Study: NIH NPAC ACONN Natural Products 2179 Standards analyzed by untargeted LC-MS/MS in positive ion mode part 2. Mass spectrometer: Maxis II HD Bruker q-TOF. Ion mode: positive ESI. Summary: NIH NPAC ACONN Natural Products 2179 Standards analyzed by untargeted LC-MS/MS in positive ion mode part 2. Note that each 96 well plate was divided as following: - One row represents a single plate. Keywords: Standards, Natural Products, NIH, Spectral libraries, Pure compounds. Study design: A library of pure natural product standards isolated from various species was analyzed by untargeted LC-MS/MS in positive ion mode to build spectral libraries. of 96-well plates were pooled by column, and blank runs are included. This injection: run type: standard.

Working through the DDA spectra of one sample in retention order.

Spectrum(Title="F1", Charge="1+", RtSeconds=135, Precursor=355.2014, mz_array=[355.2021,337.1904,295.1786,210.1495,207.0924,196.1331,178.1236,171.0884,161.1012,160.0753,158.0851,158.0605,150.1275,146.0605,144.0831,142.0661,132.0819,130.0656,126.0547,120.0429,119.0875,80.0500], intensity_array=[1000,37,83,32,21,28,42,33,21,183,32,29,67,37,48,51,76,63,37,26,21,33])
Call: Ion formula C21H27N2O3+; adduct and structure open. Confidence 0.99.

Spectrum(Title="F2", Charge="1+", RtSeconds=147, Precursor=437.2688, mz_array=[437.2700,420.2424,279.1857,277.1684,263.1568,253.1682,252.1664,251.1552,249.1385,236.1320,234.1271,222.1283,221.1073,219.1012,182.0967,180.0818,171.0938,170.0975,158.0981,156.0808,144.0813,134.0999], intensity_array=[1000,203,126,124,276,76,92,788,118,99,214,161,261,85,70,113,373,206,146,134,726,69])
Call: Ion C29H33N4+, likely [M+H]+ of C29H32N4; structure open. Confidence 0.93.
Possible structures for C29H32N4 [M+H]+ (probability): CCC1CN2CCc3c([nH]c4ccccc34)C2=CC1CC1NCCc2c1[nH]c1ccccc21: 0.30; something else: 0.70

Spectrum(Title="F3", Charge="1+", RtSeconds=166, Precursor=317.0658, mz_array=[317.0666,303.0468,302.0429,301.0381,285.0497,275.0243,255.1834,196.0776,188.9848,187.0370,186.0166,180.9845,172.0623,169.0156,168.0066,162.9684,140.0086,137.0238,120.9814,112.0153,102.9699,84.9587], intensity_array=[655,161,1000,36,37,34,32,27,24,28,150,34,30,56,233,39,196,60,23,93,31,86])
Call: Ion formula C16H13O7+; adduct and structure open. Likely class: Flavonoids. Confidence 1.00.

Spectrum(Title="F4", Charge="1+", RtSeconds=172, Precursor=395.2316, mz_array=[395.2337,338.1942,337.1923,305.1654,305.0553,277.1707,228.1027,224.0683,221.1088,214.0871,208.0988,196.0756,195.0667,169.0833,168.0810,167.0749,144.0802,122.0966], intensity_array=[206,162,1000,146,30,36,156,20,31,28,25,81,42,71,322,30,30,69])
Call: Ion formula C24H31N2O3+; adduct and structure open. Likely class: Ibogan-type alkaloids. Confidence 1.00.

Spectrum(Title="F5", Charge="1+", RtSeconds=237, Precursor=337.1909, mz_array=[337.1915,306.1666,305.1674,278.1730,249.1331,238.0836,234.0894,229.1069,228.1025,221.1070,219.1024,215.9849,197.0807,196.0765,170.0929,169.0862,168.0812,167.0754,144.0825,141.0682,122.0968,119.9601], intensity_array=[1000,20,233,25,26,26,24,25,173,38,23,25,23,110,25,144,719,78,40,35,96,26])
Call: Ion formula C21H25N2O2+; adduct and structure open. Confidence 1.00.

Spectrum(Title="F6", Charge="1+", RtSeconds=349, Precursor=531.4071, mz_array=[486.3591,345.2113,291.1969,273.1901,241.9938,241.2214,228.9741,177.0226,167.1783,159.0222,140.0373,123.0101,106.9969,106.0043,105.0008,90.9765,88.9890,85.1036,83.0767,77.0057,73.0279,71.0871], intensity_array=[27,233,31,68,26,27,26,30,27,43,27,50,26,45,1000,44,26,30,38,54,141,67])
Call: Ion C30H59O5S+, likely [M+H]+ of C30H58O5S; structure open. Likely class: Carboxylic acids and derivatives. Confidence 0.95.
Possible structures for C30H58O5S [M+H]+ (probability): Didodecyl 3,3'-sulphinylbispropionate, CCCCCCCCCCCCOC(=O)CC[S+]([O-])CCC(=O)OCCCCCCCCCCCC: 0.44; CCCCCCCCCCCCOC(=O)CCSCCC(=O)OCCCCCCC(O)CCCCC: 0.04; CCCCCCCCCCCCOC(=O)CCSCC(O)C(=O)OCCCCCCCCCCCC: 0.03; CCCCCCCCCCCCOC(=O)CCSCCC(=O)OCCCCCCCCCCCCO (in silico): 0.03; something else: 0.46

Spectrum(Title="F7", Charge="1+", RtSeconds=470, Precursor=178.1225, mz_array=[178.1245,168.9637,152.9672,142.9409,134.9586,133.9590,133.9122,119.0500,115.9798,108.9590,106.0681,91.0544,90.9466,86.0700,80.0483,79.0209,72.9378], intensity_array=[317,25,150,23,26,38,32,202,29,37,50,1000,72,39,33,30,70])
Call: Ion formula C11H16NO+; adduct and structure open. Confidence 0.94.
